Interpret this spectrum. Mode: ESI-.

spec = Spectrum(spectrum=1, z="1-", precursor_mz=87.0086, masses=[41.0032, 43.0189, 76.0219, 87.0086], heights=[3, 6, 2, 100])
Ion formula C3H3O3-; adduct and structure open. Confidence 1.00. Elutes at 461 s. CE 30.
Peaks:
- 41.0032 C2HO- loss of CH2O2
- 43.0189 C2H3O- loss of CO2
- 87.0086 C3H3O3- (precursor)

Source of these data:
Species: Mus musculus
Acquired on: Thermo Orbitrap Exploris 120
Preparation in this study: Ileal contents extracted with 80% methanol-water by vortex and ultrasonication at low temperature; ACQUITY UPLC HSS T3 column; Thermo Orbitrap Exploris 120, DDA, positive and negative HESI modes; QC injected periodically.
Dose: 12 mg/kg
Material: ileal contents
Extract: 80% methanol-water
Strain: C57BL/6J
Treatment: sodium fluoride (gavage)
Time: 8 weeks
Dataset: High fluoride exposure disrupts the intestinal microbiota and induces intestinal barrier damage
